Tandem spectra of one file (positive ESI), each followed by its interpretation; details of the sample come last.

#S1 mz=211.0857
strong (>30%): 168.068 [C11H8N2+•] 211.085 [C13H11N2O+ precursor]
medium (5-30%): 169.070 182.086 183.091 [C12H11N2+ loss of CO] 184.093 196.063 [C12H8N2O+•] 197.068
weak (<5%): 117.057 148.076 149.112 151.039 170.055
Call: Putatively Pyocyanin (C13H10N2O, [M+H]+): c12cccc(=O)c-1nc1ccccc1n2C No standard was run, so an isomer is possible. Compound class: Diazanaphthalenes. Eluted at 1.5 min.

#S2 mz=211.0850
strong (>30%): 168.066 [C11H8N2+•] 196.062 [C12H8N2O+•] 211.085 [C13H11N2O+ precursor]
medium (5-30%): 70.066 169.073 183.092 184.095 197.064
weak (<5%): 100.076 105.033 108.014 110.060 112.948 125.071 183.060 203.940
Call: Pyocyanin, C13H10N2O, [M+H]+, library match (level 2). SMILES Cn1c2cccc(=O)c-2nc2ccccc21. (Diazanaphthalenes). Eluted at 1.5 min.

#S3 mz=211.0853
strong (>30%): 168.067 [C11H8N2+•] 183.090 [C12H11N2+ loss of CO] 196.061 [C12H8N2O+•] 211.086 [C13H11N2O+ precursor]
medium (5-30%): 184.094 197.066
weak (<5%): 70.066 130.963 136.082 167.072 169.070 181.075 [C12H9N2+ loss of CH2O] 182.085
Call: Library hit: Pyocyanin; C13H10N2O; [M+H]+; Cn1c2cccc(=O)c-2nc2ccccc21. Class: Organoheterocyclic compounds / Diazanaphthalenes. Eluted at 1.8 min.

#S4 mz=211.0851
strong (>30%): 168.067 [C11H8N2+•] 183.090 [C12H11N2+ loss of CO] 196.062 [C12H8N2O+•] 211.086 [C13H11N2O+ precursor]
medium (5-30%): 169.071
weak (<5%): 142.963 181.077 182.082 184.096 197.066
Call: [M+H]+, C13H10N2O, c1cc2n(C)c3ccccc3nc-2c(=O)c1, Pyocyanin [level 2]. Compound class: Organoheterocyclic compounds / Diazanaphthalenes. Eluted at 1.8 min.

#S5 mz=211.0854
strong (>30%): 168.067 [C11H8N2+•] 196.062 [C12H8N2O+•] 211.085 [C13H11N2O+ precursor]
medium (5-30%): 169.071 182.084 183.091 [C12H11N2+ loss of CO] 184.095
weak (<5%): 197.066
Call: C13H10N2O, seen as [M+H]+. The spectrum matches Pyocyanin, Cn1c2cccc(=O)c-2nc2ccccc21 (MSI level 2). Class: Organoheterocyclic compounds / Diazanaphthalenes. Eluted at 1.8 min.

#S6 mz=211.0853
strong (>30%): 168.067 [C11H8N2+•] 183.090 [C12H11N2+ loss of CO] 196.062 [C12H8N2O+•] 211.085 [C13H11N2O+ precursor]
medium (5-30%): 169.071 182.083 184.094 197.065
Call: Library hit: Pyocyanin; C13H10N2O; [M+H]+; Cn1c2cccc(=O)c-2nc2ccccc21. (Organoheterocyclic compounds > Diazanaphthalenes). Eluted at 1.9 min.

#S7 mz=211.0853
strong (>30%): 168.067 [C11H8N2+•] 183.090 [C12H11N2+ loss of CO] 196.062 [C12H8N2O+•] 211.085 [C13H11N2O+ precursor]
medium (5-30%): 169.070 184.094 197.065
weak (<5%): 182.083
Call: C13H10N2O, seen as [M+H]+. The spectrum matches Pyocyanin, Cn1c2cccc(=O)c-2nc2ccccc21 (MSI level 2). Class: Organoheterocyclic compounds > Diazanaphthalenes. Eluted at 1.9 min.

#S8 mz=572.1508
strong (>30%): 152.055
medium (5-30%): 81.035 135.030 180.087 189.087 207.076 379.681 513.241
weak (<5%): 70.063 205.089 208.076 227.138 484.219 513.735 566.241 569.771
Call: Unknown. Eluted at 2.1 min.

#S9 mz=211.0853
strong (>30%): 168.068 [C11H8N2+•] 183.090 [C12H11N2+ loss of CO] 211.085 [C13H11N2O+ precursor]
medium (5-30%): 70.941 77.041 98.061 116.051 122.099 130.962 130.990 134.057 155.155 170.088 181.072 184.098 193.072 194.087 196.063 [C12H8N2O+•]
Call: Likely formula C13H10N2O ([M+H]+, ion C13H11N2O+). Confidence 0.90. Eluted at 2.5 min.
Structure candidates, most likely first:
Pyocyanin, C[n+]1c2ccccc2nc2c([O-])cccc21 as [M+H]+ 33%
C[n+]1c2ccccc2nc2cc(O)ccc21 as [M]+ 5%
none of these 62%

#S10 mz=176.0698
strong (>30%): 159.067 [C10H9NO+•]
medium (5-30%): 77.038 [C6H5+ loss of C4H5NO2] 92.066 92.903 98.974 120.043 [C7H6NO+ loss of C3H4O] 130.066 134.060 [C8H8NO+ loss of C2H2O] 145.074 156.069 157.078 158.061 176.068 [C10H10NO2+ precursor]
weak (<5%): 104.063 116.049 [C8H6N+ loss of C2H4O2] 141.058 160.066 162.054 [C9H8NO2+ loss of CH2]
Call: Likely formula C10H9NO2 ([M+H]+, ion C10H10NO2+). Confidence 0.96. Eluted at 2.6 min.
Structure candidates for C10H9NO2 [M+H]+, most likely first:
6-Methoxyquinoline N-oxide, COc1ccc2c(ccc[n+]2[O-])c1 9%
Cc1cc(O)c2ccccc2[n+]1[O-] (in silico) 7%
2-methoxy-1-oxidoquinolin-1-ium, COc1ccc2ccccc2[n+]1[O-] 3%
none of these 81%

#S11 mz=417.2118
strong (>30%): 127.086 [C6H11N2O+] 155.080 [C7H11N2O2+]
medium (5-30%): 70.067 116.070 [C5H10NO2+] 120.080 [C8H10N+] 128.090 263.139 [C14H19N2O3+ loss of C7H10N2O2] 274.153 [C15H20N3O2+ loss of C6H9NO3] 302.147 [C16H20N3O3+ loss of C5H9NO2]
weak (<5%): 245.125
Call: Likely formula C21H28N4O5 ([M+H]+, ion C21H29N4O5+). Likely class: Polypeptides. Confidence 0.96. Eluted at 2.7 min.
Structure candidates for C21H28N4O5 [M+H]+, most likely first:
NCC(=O)N1CCCC1C(=O)NC(Cc1ccccc1)C(=O)N1CCCC1C(=O)O (in silico) 21%
none of these 79%

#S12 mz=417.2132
strong (>30%): 127.086 [C6H11N2O+] 155.080 [C7H11N2O2+]
medium (5-30%): 116.070 [C5H10NO2+] 120.080 [C8H10N+] 128.090 274.159 [C20H20N+ loss of CH9N3O5] 302.145
Call: Likely formula C21H28N4O5 ([M+H]+, ion C21H29N4O5+). Likely class: Polypeptides. Confidence 0.95. Eluted at 2.8 min.
Structure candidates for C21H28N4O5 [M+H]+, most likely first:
NCC(=O)N1CCCC1C(=O)NC(Cc1ccccc1)C(=O)N1CCCC1C(=O)O (in silico) 21%
none of these 79%

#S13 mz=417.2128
strong (>30%): 127.086 [C6H11N2O+] 155.081 [C7H11N2O2+]
medium (5-30%): 70.065 [C4H8N+] 86.096 [C5H12N+] 116.069 [C5H10NO2+] 120.080 [C8H10N+] 128.090 302.150
weak (<5%): 152.972 156.084 217.132 [C13H17N2O+] 245.130 [C19H17+ loss of C2H12N4O5] 303.150
Call: Likely formula C21H28N4O5 ([M+H]+, ion C21H29N4O5+). Likely class: Polypeptides. Confidence 0.96. Eluted at 2.8 min.
Structure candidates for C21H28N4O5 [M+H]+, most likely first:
NCC(=O)N1CCCC1C(=O)NC(Cc1ccccc1)C(=O)N1CCCC1C(=O)O (in silico) 21%
none of these 79%

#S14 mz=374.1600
strong (>30%): 238.084 [C15H12NO2+ loss of C5H12O4] 282.076 296.091 [C17H14NO4+ loss of C3H10O2] 310.106 [C18H16NO4+ loss of C2H8O2]
medium (5-30%): 70.064 [C4H8N+] 210.056 210.078 228.104 229.158 [C16H21O+ loss of C4H3NO5] 297.094 311.112 312.114 342.130 [C19H20NO5+ loss of CH4O] 374.162 [C20H24NO6+ precursor]
weak (<5%): 211.085 215.084 [C17H11+ loss of C3H13NO6] 343.138 372.135
Call: Likely formula C20H23NO6 ([M+H]+, ion C20H24NO6+). Confidence 0.90. Eluted at 3.0 min.

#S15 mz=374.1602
strong (>30%): 282.075 296.089 [C17H14NO4+ loss of C3H10O2] 310.105 [C18H16NO4+ loss of C2H8O2]
medium (5-30%): 70.066 98.977 211.084 214.086 [C13H12NO2+ loss of C7H12O4] 228.100 [C14H14NO2+ loss of C6H10O4] 238.086 [C15H12NO2+ loss of C5H12O4] 256.961 268.062 297.095 311.111 342.131 [C19H20NO5+ loss of CH4O] 374.159 [C20H24NO6+ precursor]
weak (<5%): 212.087 239.088 283.083
Call: Likely formula C20H23NO6 ([M+H]+, ion C20H24NO6+). Confidence 0.91. Eluted at 3.0 min.

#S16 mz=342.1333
strong (>30%): 211.085 238.086 [C15H12NO2+ loss of C4H8O3] 282.075 [C16H12NO4+ loss of C3H8O] 296.091 [C17H14NO4+ loss of C2H6O] 297.096 310.106 [C18H16NO4+ loss of CH4O]
medium (5-30%): 98.978 161.938 162.052 182.080 [C9H12NO3+ loss of C10H8O2] 210.078 215.138 236.068 239.091 254.104 268.060 [C15H10NO4+ loss of C4H10O] 268.096 [C16H14NO3+ loss of C3H6O2] 311.106
Call: Composition C19H20NO5+; not identified further. Confidence 0.93. Eluted at 3.0 min.

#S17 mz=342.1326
strong (>30%): 282.075 [C16H12NO4+ loss of C3H8O] 296.091 [C17H14NO4+ loss of C2H6O] 310.108 [C18H16NO4+ loss of CH4O]
medium (5-30%): 98.974 210.055 [C13H8NO2+ loss of C6H12O3] 210.080 211.087 225.024 236.070 [C15H10NO2+ loss of C4H10O3] 238.086 [C15H12NO2+ loss of C4H8O3] 239.088 244.125 254.107 268.061 [C15H10NO4+ loss of C4H10O] 297.094 305.181 311.110
weak (<5%): 198.087
Call: Composition C19H20NO5+; not identified further. Confidence 0.98. Eluted at 3.1 min.

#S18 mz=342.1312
strong (>30%): 238.087 [C15H12NO2+ loss of C4H8O3] 296.092 [C17H14NO4+ loss of C2H6O] 310.107 [C18H16NO4+ loss of CH4O]
medium (5-30%): 182.056 210.078 211.087 236.068 [C15H10NO2+ loss of C4H10O3] 254.108 268.061 268.095 [C16H14NO3+ loss of C3H6O2] 282.074 [C16H12NO4+ loss of C3H8O] 283.086 297.093 311.111
weak (<5%): 72.079 152.062 239.089
Call: Composition C19H20NO5+; not identified further. Confidence 0.93. Eluted at 3.1 min.

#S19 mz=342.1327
strong (>30%): 238.086 [C15H12NO2+ loss of C4H8O3] 282.075 [C16H12NO4+ loss of C3H8O] 296.092 [C17H14NO4+ loss of C2H6O] 310.107 [C18H16NO4+ loss of CH4O]
medium (5-30%): 160.992 182.059 [C12H8NO+ loss of C7H12O4] 209.072 210.054 [C13H8NO2+ loss of C6H12O3] 210.090 [C14H12NO+ loss of C5H8O4] 211.085 236.067 [C12H12O5+•] 239.088 281.116 [C18H17O3+ loss of CH3NO2] 283.079 297.096 311.108
weak (<5%): 268.059 [C15H10NO4+ loss of C4H10O] 342.129 [C19H20NO5+ precursor]
Call: Composition C19H20NO5+; not identified further. Confidence 0.98. Eluted at 3.2 min.

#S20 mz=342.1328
strong (>30%): 238.086 [C15H12NO2+ loss of C4H8O3] 282.075 [C16H12NO4+ loss of C3H8O] 296.091 [C17H14NO4+ loss of C2H6O] 310.106 [C18H16NO4+ loss of CH4O]
medium (5-30%): 179.000 182.059 [C12H8NO+ loss of C7H12O4] 209.071 210.054 [C13H8NO2+ loss of C6H12O3] 210.087 211.085 212.089 236.068 239.087 254.102 [C12H16NO5+ loss of C7H4] 268.058 [C15H10NO4+ loss of C4H10O] 283.078 297.097 311.110
Call: Composition C19H20NO5+; not identified further. Confidence 0.98. Eluted at 3.3 min.

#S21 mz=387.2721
strong (>30%): 205.130 [C10H18N2NaO+ loss of C10H18N2O]
medium (5-30%): 178.119 [C9H17NNaO+] 206.132
Call: Composition C20H36N4NaO2+; not identified further. Confidence 0.98. Eluted at 3.5 min.

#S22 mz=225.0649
strong (>30%): 179.059 [C12H7N2+ loss of CH2O2] 207.054 [C13H7N2O+ loss of H2O]
medium (5-30%): 152.049 [C11H6N+ loss of C2H3NO2] 180.061 208.057
Call: Putatively phenazine-1-carboxylic acid (C13H8N2O2, [M+H]+): C(=O)(O)c1cccc2nc3ccccc3nc12. (Organoheterocyclic compounds / Diazanaphthalenes). Eluted at 4.2 min.

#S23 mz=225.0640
strong (>30%): 179.059 [C12H7N2+ loss of CH2O2] 207.054 [C13H7N2O+ loss of H2O]
medium (5-30%): 180.062 208.058
Call: Level 2: phenazine-1-carboxylic acid | C13H8N2O2 | [M+H]+ | O=C(O)c1cccc2nc3ccccc3nc12. Belongs to Organoheterocyclic compounds > Diazanaphthalenes. Eluted at 4.2 min.

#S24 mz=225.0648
strong (>30%): 179.059 [C12H7N2+ loss of CH2O2] 207.054 [C13H7N2O+ loss of H2O]
medium (5-30%): 180.062 208.057
Call: phenazine-1-carboxylic acid, C13H8N2O2, [M+H]+, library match (level 2). SMILES O=C(O)c1cccc2nc3ccccc3nc12. Belongs to Diazanaphthalenes. Eluted at 4.2 min.

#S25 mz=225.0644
strong (>30%): 179.059 [C12H7N2+ loss of CH2O2] 207.054 [C13H7N2O+ loss of H2O]
medium (5-30%): 180.062 208.057
weak (<5%): 152.050 [C11H6N+ loss of C2H3NO2]
Call: Neutral formula C13H8N2O2 ([M+H]+); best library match phenazine-1-carboxylic acid, SMILES O=C(O)c1cccc2nc3ccccc3nc12. Compound class: Organoheterocyclic compounds / Diazanaphthalenes. Eluted at 4.3 min.

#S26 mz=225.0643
strong (>30%): 179.059 [C12H7N2+ loss of CH2O2] 207.054 [C13H7N2O+ loss of H2O]
medium (5-30%): 180.061 208.057
Call: Putatively phenazine-1-carboxylic acid (C13H8N2O2, [M+H]+): O=C(O)c1cccc2nc3ccccc3nc12. (Diazanaphthalenes). Eluted at 4.3 min.

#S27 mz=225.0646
strong (>30%): 179.059 [C12H7N2+ loss of CH2O2] 207.054 [C13H7N2O+ loss of H2O]
medium (5-30%): 180.062 208.057
weak (<5%): 152.049 [C11H6N+ loss of C2H3NO2]
Call: Level 2: phenazine-1-carboxylic acid | C13H8N2O2 | [M+H]+ | O=C(O)c1cccc2nc3ccccc3nc12. Belongs to Organoheterocyclic compounds / Diazanaphthalenes. Eluted at 4.4 min.

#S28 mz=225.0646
strong (>30%): 179.059 [C12H7N2+ loss of CH2O2] 207.054 [C13H7N2O+ loss of H2O]
medium (5-30%): 180.062 208.057
Call: Level 2: phenazine-1-carboxylic acid | C13H8N2O2 | [M+H]+ | O=C(O)c1cccc2nc3ccccc3nc12. (Organoheterocyclic compounds / Diazanaphthalenes). Eluted at 4.4 min.

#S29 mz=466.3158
strong (>30%): 158.081 [C7H12NO3+] 213.162 [C16H21+] 319.240 [C24H31+ loss of C2H13NO6] 337.252 [C24H33O+ loss of C2H11NO5] 412.284 [C26H38NO3+ loss of 3 H2O] 413.287
medium (5-30%): 76.039 [C2H6NO2+] 147.115 [C11H15+] 159.116 [C12H15+] 199.147 [C15H19+] 209.131 [C16H17+] 211.146 223.148 [C17H19+] 227.141 [C16H19O+] 227.179 [C17H23+] 320.243 338.254 430.297
Call: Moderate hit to glycocholic acid, CC(CCC(=O)NCC(=O)O)C1CCC2C3C(O)CC4CC(O)CCC4(C)C3CC(O)C12C; C26H43NO6 as [M+H]+. The formula is firmer than the structure. The spectrum does not separate it from glycohyocholic acid (CC(CCC(=O)NCC(=O)O)C1CCC2C3C(O)C(O)C4CC(O)CCC4(C)C3CCC12C). (Lipids and lipid-like molecules / Steroids and steroid derivatives). Eluted at 4.6 min.

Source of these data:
Sample origin: Pseudomonas aeruginosa
Mass spectrometer: impact
Study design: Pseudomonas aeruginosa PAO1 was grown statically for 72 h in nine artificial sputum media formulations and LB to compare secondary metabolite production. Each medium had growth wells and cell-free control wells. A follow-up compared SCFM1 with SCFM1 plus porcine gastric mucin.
Run details: setting: static 24-well plate, 37 C; medium: SDSU artificial sputum medium; strain: PAO1; porcine gastric mucin % w/v: 2; time: 72 h
Project: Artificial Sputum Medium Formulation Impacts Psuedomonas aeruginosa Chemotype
